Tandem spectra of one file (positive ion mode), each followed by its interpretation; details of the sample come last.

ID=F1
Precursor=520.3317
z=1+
87.0440(78) C4H7O2+;
89.0596(999) C4H9O2+ (piece *CCOCCO);
131.0700(38) C6H11O3+;
133.0858(705);
177.1119(207) C8H17O4+ (piece *CCOCCOCCOCCO);
221.1384(30) C10H21O5+ (piece *CCOCCOCCOCCOCCO);
283.1738(24);
447.3452(33);
503.3065(104) C22H47O12+ (NH3 lost)
ID: Level 2: undecaethylene glycol | C22H46O12 | [M+NH4]+ | OCCOCCOCCOCCOCCOCCOCCOCCOCCOCCOCCO. Eluted at 4.2 min.

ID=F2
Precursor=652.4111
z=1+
87.0440(136) C4H7O2+;
89.0596(999) C4H9O2+;
131.0702(43) C6H11O3+;
133.0858(677);
175.0962(28) C8H15O4+;
177.1121(182) C8H17O4+;
221.1386(37) C10H21O5+;
447.3463(31);
635.3837(32)
ID: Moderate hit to HO-PEG14-OH, C(COCCOCCOCCOCCOCCOCCOCCO)OCCOCCOCCOCCOCCOCCO; C28H58O15 as [M+NH4]+. The formula is firmer than the structure. Eluted at 4.7 min.

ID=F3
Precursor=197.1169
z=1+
93.0698(130) C7H9+ (C4H8O3 lost);
105.0698(79) C8H9+ (C3H8O3 lost);
107.0854(352) C8H11+ (C3H6O3 lost);
109.1011(69) C8H13+ (C3H4O3 lost);
119.0854(63) C9H11+ (C2H6O3 lost);
121.0646(58) C8H9O+ (C3H8O2 lost);
133.1010(381);
135.1166(511) C10H15+ (CH2O3 lost);
137.0597(57) C8H9O2+ (C3H8O lost);
137.0959(92) C9H13O+ (C2H4O2 lost);
151.1116(87) C10H15O+ (CH2O2 lost);
161.0959(301) C11H13O+ (2 H2O lost);
179.1064(999) C11H15O2+ (H2O lost);
197.1169(901) precursor
ID: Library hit: Loliolide; C11H16O3; [M+H]+; CC1(C)CC(O)CC2(C)OC(=O)C=C12. Eluted at 4.9 min.

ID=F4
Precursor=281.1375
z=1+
119.0854(168) C9H11+ (C6H10O5 lost);
121.0646(168);
133.1010(181);
135.0803(217) C9H11O+ (C6H10O4 lost);
151.0752(440);
175.1117(192) C12H15O+ (C3H6O4 lost);
189.1272(260) C13H17O+ (C2H4O4 lost);
193.1222(167);
203.1064(175);
217.1222(901) C14H17O2+ (CH2O2 + H2O lost);
221.1166(165);
235.1323(519) C14H19O3+ (CH2O2 lost);
263.1273(627) C15H19O4+ (H2O lost);
281.1375(999) precursor
ID: C15H20O5, [M+H]+: C1(C)C(=O)OC2C1CCC1(C)C(=O)C(=O)C(O)C(C)C21 or an isomer (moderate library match). Eluted at 6.3 min.

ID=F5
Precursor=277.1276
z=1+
105.0181(74) C3H5O4+ (C9H16O3 lost);
115.0387(44) C5H7O3+ (C7H14O4 lost);
129.0180(104) C5H5O4+ (C7H16O3 lost);
133.0493(173) C5H9O4+ (C7H12O3 lost);
139.0023(36);
157.0145(24);
157.0493(999) C7H9O4+ (C5H12O3 lost);
203.0908(39) C9H15O5+ (C3H6O2 lost)
ID: C12H20O7, seen as [M+H]+. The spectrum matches Triethyl citrate, CCOC(=O)CC(O)(CC(=O)OCC)C(=O)OCC (MSI level 2). (Organic acids and derivatives / Carboxylic acids and derivatives). Eluted at 6.8 min.

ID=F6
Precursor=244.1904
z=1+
81.0700(76) C6H9+ (C7H17NO3 lost);
83.0856(61) C6H11+ (C7H15NO3 lost);
93.0698(32);
95.0854(70) C7H11+ (C6H15NO3 lost);
97.1012(48) C7H13+ (C6H13NO3 lost);
107.0855(61) C8H11+ (C5H15NO3 lost);
121.1010(51) C9H13+ (C4H13NO3 lost);
163.1479(137) C12H19+ (CH7NO3 lost);
173.1322(38) C13H17+ (H9NO3 lost);
180.1745(281) C12H22N+ (CH2O2 + H2O lost);
181.1586(56) C12H21O+ (CH5NO2 lost);
198.1852(40) C12H24NO+ (CH2O2 lost);
208.1693(67);
226.1800(999) C13H24NO2+ (H2O lost)
ID: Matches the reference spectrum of N-Undecanoylglycine. Formula C13H25NO3, ion [M+H]+, structure CCCCCCCCCCC(=O)NCC(=O)O. Chain, branch and double-bond positions are not determined. Eluted at 7.3 min.

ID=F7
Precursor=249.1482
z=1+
105.0698(185) C8H9+ (C7H12O3 lost);
107.0855(196) C8H11+ (C7H10O3 lost);
119.0854(228) C9H11+ (C6H10O3 lost);
137.0597(225) C8H9O2+ (C7H12O lost);
145.1011(240);
171.1165(339) C13H15+ (C2H6O3 lost);
185.1322(226) C14H17+ (CH2O2 + H2O lost);
189.1271(597) C13H17O+ (C2H4O2 lost);
203.1063(238) C13H15O2+ (C2H6O lost);
203.1426(234) C14H19O+ (CH2O2 lost);
213.1271(254) C15H17O+ (2 H2O lost);
231.1013(267);
231.1371(503) C15H19O2+ (H2O lost);
249.1475(999) precursor
ID: C15H20O3, [M+H]+: parthenolide or an isomer (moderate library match). C=C1C(=O)OC2C1CCC(C)=CCCC1(C)OC21 The isomer Damsin (C=C1C(=O)OC2C1CCC(C)C1CCC(=O)C12C) fits about as well. Eluted at 7.3 min.

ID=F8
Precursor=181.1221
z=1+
81.0700(23) C6H9+ (C5H8O2 lost);
93.0698(43) C7H9+ (C4H8O2 lost);
95.0854(45) C7H11+ (C4H6O2 lost);
107.0854(92) C8H11+ (C3H6O2 lost);
121.0648(19) C8H9O+ (C3H8O lost);
121.1010(86) C9H13+ (C2H4O2 lost);
123.0802(25) C8H11O+ (C3H6O lost);
125.0596(28) C7H9O2+ (C4H8 lost);
135.0802(18);
135.1166(165) C10H15+ (CH2O2 lost);
139.0752(33) C8H11O2+ (C3H6 lost);
145.1011(42);
163.1116(155) C11H15O+ (H2O lost);
181.1221(999) precursor
ID: Neutral formula C11H16O2 ([M+H]+); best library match Dihydroactinidiolide, SMILES C1CCC(C)(C)C2=CC(=O)OC12C. Class: Benzofurans. Eluted at 7.7 min.

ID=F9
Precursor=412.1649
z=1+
91.0540(43) C7H7+ benzyl/tropylium;
107.0489(391) C7H7O+ hydroxybenzyl;
173.0706(18);
200.0813(156) C11H10N3O+;
261.1015(71) C17H13N2O+ (piece *c1ncc(-c2ccc(O)cc2)nc1Cc1ccccc1);
278.1280(764) C17H16N3O+ (piece *Nc1ncc(-c2ccc(O)cc2)nc1Cc1ccccc1);
288.1122(95) C18H14N3O+ (C7H8O2 lost);
377.1950(20);
394.1546(31) C25H20N3O2+ (H2O lost);
412.1648(999) precursor
ID: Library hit: Coelenteramide; C25H21N3O3; [M+H]+; O=C(Cc1ccc(O)cc1)Nc1ncc(-c2ccc(O)cc2)nc1Cc1ccccc1. Eluted at 7.9 min.

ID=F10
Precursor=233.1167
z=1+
91.0542(448) C7H7+ benzyl/tropylium;
105.0699(111) C8H9+ (piece *CCc1ccccc1);
117.0698(999) C9H9+ (C5H8O3 lost);
129.0697(117) C10H9+ (C4H8O3 lost);
145.1012(110);
155.0854(375) C12H11+ (C2H6O3 lost);
159.0803(137) C11H11O+ (C3H6O2 lost);
159.1165(100);
173.0960(114) C12H13O+ (C2H4O2 lost);
173.1322(117);
183.0805(111) C13H11O+ (CH6O2 lost);
187.1116(915) C13H15O+ (CH2O2 lost);
215.1067(852) C14H15O2+ (H2O lost);
233.1171(793) precursor
ID: Putatively Dihydrokavain (C14H16O3, [M+H]+): COC1=CC(=O)OC(CCc2ccccc2)C1. Eluted at 8.6 min.

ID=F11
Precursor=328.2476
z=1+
81.0698(43);
95.0853(51);
98.0598(30);
98.0962(35);
99.0802(52);
123.0802(48) C8H11O+;
135.1165(26) C10H15+ (C8H19NO4 lost);
140.1066(296) C8H14NO+ (C10H20O3 lost);
141.0906(45);
158.1172(999) C8H16NO2+ (C10H18O2 lost);
176.1277(439) C8H18NO3+ (C10H16O lost);
310.2365(116) C18H32NO3+ (H2O lost);
328.2473(285) precursor
ID: [M+H]+ of C18H33NO4; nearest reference CC(C)CC1NC(=O)CCCCCCCC(C)OC(=O)CC1O, or a close isomer. Eluted at 8.8 min.

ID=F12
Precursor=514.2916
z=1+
86.0963(142) C5H12N+;
93.0697(25);
104.1067(22);
112.1118(348) C7H14N+;
124.9996(72) C2H6O4P+;
126.1276(31);
164.1430(30);
184.0730(999) C5H15NO4P+;
398.3048(103);
416.3150(37);
478.2710(24);
496.2812(244) C26H43NO6P+ (H2O lost);
514.2927(128) precursor
ID: lysophosphatidylcholine; LPC 18:5; C26H44NO7P; [M+H]+. Eluted at 9.2 min.

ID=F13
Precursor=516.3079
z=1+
86.0964(210) C5H12N+;
93.0697(35);
95.0853(34);
104.1068(799) C5H14NO+;
107.0853(48) C8H11+;
119.0854(34);
124.9997(95) C2H6O4P+;
133.1010(45);
145.1012(41);
184.0730(999) C5H15NO4P+;
436.3570(155);
480.3460(289);
498.2993(79) C26H45NO6P+ (H2O lost);
516.3108(239) precursor
ID: Fragments are those of a lysophosphatidylcholine. Mass fits LPC 18:4, C26H46NO7P, as [M+H]+. The chain is known only by its carbons and double bonds. Eluted at 9.5 min.

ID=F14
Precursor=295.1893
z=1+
83.0855(101);
85.0283(713) C4H5O2+;
101.0231(297) C4H5O3+ (C13H22O lost);
121.1009(90) C9H13+ (C8H14O4 lost);
133.1009(117);
139.1115(209) C9H15O+ (C8H12O3 lost);
161.0958(115);
165.0544(100) C9H9O3+ (C8H18O lost);
175.1114(291) C12H15O+ (C5H12O3 lost);
193.1219(279) C12H17O2+ (C5H10O2 lost);
203.1061(129);
221.1169(999) C13H17O3+ (C4H10O lost);
239.1272(221) C13H19O4+ (C4H8 lost);
295.1891(248) precursor
ID: C17H26O4, [M+H]+: 6-Gingerol or an isomer (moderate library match). CCCCCC(O)CC(=O)CCc1ccc(O)c(OC)c1. Belongs to Phenols. Eluted at 9.6 min.

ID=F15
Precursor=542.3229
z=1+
86.0964(198) C5H12N+;
104.1068(800) C5H14NO+;
124.9997(93) C2H6O4P+;
184.0731(999) C5H15NO4P+;
524.3128(70) C28H47NO6P+ (H2O lost);
542.3237(147) precursor
ID: Fragments are those of a lysophosphatidylcholine. Mass fits LPC 20:5, C28H48NO7P, as [M+H]+. Eluted at 9.8 min.

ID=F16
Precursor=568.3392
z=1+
81.0698(21);
86.0964(220) C5H12N+;
95.0857(21);
104.1069(610) C5H14NO+;
107.0856(42) C8H11+;
119.0854(22);
124.9999(86) C2H6O4P+;
184.0732(999) C5H15NO4P+;
550.3275(50) C30H49NO6P+ (H2O lost);
568.3455(145) precursor
ID: lysophosphatidylcholine; LPC 22:6; C30H50NO7P; [M+H]+. Double-bond position and branching are not determined. Eluted at 10.0 min.

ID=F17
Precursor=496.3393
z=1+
86.0964(192) C5H12N+;
104.1068(803) C5H14NO+;
124.9996(81) C2H6O4P+;
184.0731(999) C5H15NO4P+;
313.2729(26);
478.3286(79) C24H49NO6P+ (H2O lost);
496.3392(172) precursor
ID: Fragments are those of a lysophosphatidylcholine. Mass fits LPC 16:0, C24H50NO7P, as [M+H]+. Eluted at 10.2 min.

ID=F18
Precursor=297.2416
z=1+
81.0699(293) C6H9+;
95.0854(315) C7H11+;
107.0854(273) C8H11+ (C10H22O3 lost);
109.1011(811) C8H13+ (C10H20O3 lost);
121.1010(293) C9H13+ (C9H20O3 lost);
123.1166(355) C9H15+ (C9H18O3 lost);
137.0959(316);
139.1115(179) C9H15O+ (C9H18O2 lost);
141.1271(225);
142.1306(195);
149.1323(330) C11H17+ (C7H16O3 lost);
233.2260(184) C17H29+ (CH2O2 + H2O lost);
261.2209(203) C18H29O+ (2 H2O lost);
279.2311(999) C18H31O2+ (H2O lost)
ID: [M+H]+ of C18H32O3. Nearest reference: FA 18:2;O; the fit is partial. (fatty acid). Eluted at 10.2 min.

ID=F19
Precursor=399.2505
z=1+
83.0856(309) C6H11+;
98.9841(204) H4O4P+;
101.0960(393) C6H13O+ (piece *CCOCCCC);
124.9997(70) C2H6O4P+;
143.0103(185) C2H8O5P+;
199.0727(999) C6H16O5P+;
225.0885(21) C8H18O5P+ (C10H22O2 lost);
243.0989(32) C8H20O6P+ (C10H20O lost);
299.1611(376) C12H28O6P+ (piece *OP(=O)(OCCOCCCC)OCCOCCCC);
399.2516(72) precursor
ID: Level 2: Tri(butoxyethyl)phosphate | C18H39O7P | [M+H]+ | CCCCOCCOP(=O)(OCCOCCCC)OCCOCCCC. Eluted at 10.4 min.

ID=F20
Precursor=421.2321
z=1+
93.0698(6);
95.0856(6);
107.0855(9);
109.0647(6);
141.0883(14) C6H14NaO2+;
146.9817(288) C2H5NaO4P+;
203.0441(53) C6H13NaO4P+;
221.0549(98) C6H15NaO5P+;
321.1433(285) C12H27NaO6P+ (C6H12O lost);
421.2322(999) precursor
ID: Level 2: Tri(butoxyethyl)phosphate | C18H39O7P | [M+Na]+ | C(CCC)OCCOP(=O)(OCCOCCCC)OCCOCCCC. Class: Organic acids and derivatives / Organic phosphoric acids and derivatives. Eluted at 10.4 min.

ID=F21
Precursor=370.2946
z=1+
85.1011(287) C6H13+;
89.0596(380);
93.0696(147) C7H9+;
95.0854(90);
109.1008(73);
121.0646(890) C8H9O+;
133.0857(218);
139.0752(89) C8H11O2+;
165.0908(680) C10H13O2+;
203.0460(118);
227.1274(999) C12H19O4+ (C9H21N lost);
317.2471(91);
335.2570(88);
353.2681(136)
ID: C21H36O4, [M+NH4]+: MG 18:3 or an isomer (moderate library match). Compound class: monoacylglycerol. Eluted at 10.7 min.

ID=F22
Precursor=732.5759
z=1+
85.1012(58) C6H13+;
87.0440(38) C4H7O2+;
89.0596(326);
95.0857(28) C7H11+;
100.1118(56) C6H14N+;
117.0908(38) C6H13O2+;
133.0858(171);
144.1019(49) C7H14NO2+;
177.1118(61);
184.0732(120);
236.1487(78) C10H22NO5+;
474.3776(74) C26H52NO6+;
494.3478(36) C28H48NO6+;
732.5749(999) precursor
ID: Fragments are those of a DGTS or DGTA betaine lipid. Mass fits DGTS 34:4, C44H77NO7, as [M+H]+. Sum composition; the individual chains are not resolved. Eluted at 10.8 min.

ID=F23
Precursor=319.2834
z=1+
85.1012(134) C6H13+;
89.0596(999);
95.0854(25);
107.0702(55) C4H11O3+;
133.0857(191);
151.0963(327) C6H15O4+ (C12H24 lost)
ID: [M+H]+ of C18H38O4. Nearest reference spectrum Triethylene Glycol Monododecyl Ether, CCCCCCCCCCCCOCCOCCOCCO; the fit is partial, so an isomer is as likely. Branching and double-bond position are not determined by this spectrum. Eluted at 10.9 min.

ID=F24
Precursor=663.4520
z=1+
327.0774(198);
383.1401(393) C22H24O4P+;
439.2025(569) C26H32O4P+;
495.2647(999) C30H40O4P+ (C12H24 lost);
551.2429(23);
551.3271(550) C34H48O4P+ (C8H16 lost);
607.3893(352) C38H56O4P+ (C4H8 lost);
663.4518(31) precursor
ID: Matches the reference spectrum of Tris(2,4-di-tert-butylphenyl)phosphate. Formula C42H63O4P, ion [M+H]+, structure CC(C)(C)c1ccc(OP(=O)(Oc2ccc(C(C)(C)C)cc2C(C)(C)C)Oc2ccc(C(C)(C)C)cc2C(C)(C)C)c(C(C)(C)C)c1. Compound class: Organic acids and derivatives > Organic phosphoric acids and derivatives. Eluted at 11.2 min.

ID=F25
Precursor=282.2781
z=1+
81.0699(249) C6H9+;
83.0855(508) C6H11+ (C12H25NO lost);
95.0854(306) C7H11+ (C11H25NO lost);
97.1011(482) C7H13+ (C11H23NO lost);
100.0755(176) C5H10NO+ (C13H26 lost);
109.1010(195) C8H13+ (C10H23NO lost);
111.1167(241) C8H15+ (C10H21NO lost);
114.0912(179) C6H12NO+ (C12H24 lost);
121.1010(231) C9H13+ (C9H23NO lost);
135.1166(288) C10H15+ (C8H21NO lost);
149.1324(211) C11H17+ (C7H19NO lost);
247.2415(417) C18H31+ (H2O + NH3 lost);
265.2521(345) C18H33O+ (NH3 lost);
282.2782(999) precursor
ID: [M+H]+ of FA 18:1 amide, C18H35NO; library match, given at the level the spectrum supports. Eluted at 11.2 min.

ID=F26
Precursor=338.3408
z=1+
81.0700(349) C6H9+;
83.0855(589) C6H11+;
95.0854(378) C7H11+;
97.1011(586) C7H13+;
100.0756(180) C5H10NO+;
109.1011(289) C8H13+;
111.1167(290) C8H15+;
114.0912(215) C6H12NO+;
121.1011(272) C9H13+;
135.1166(303) C10H15+;
149.1324(244) C11H17+ (C11H27NO lost);
303.3038(353) C22H39+ (H2O + NH3 lost);
321.3145(447) C22H41O+ (NH3 lost);
338.3411(999) precursor
ID: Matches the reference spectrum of FA 22:1 amide: C22H43NO, ion [M+H]+. Eluted at 12.4 min.

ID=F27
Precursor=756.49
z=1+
81.0701(96) C6H9+;
83.0855(47) C6H11+;
85.1011(80) C6H13+;
95.0855(152) C7H11+;
97.1010(65) C7H13+;
109.1007(98) C8H13+;
111.1166(23);
123.1169(59) C9H15+;
191.0009(24);
211.2061(132) C14H27O+;
229.2160(47) C14H29O2+;
285.2417(999) C17H33O3+;
495.4406(350) C31H59O4+;
511.2594(89)
ID: [M+NH4]+ of SQDG 14:0_14:0, C37H70O12S (rule-based lipid annotation). Eluted at 13.0 min.
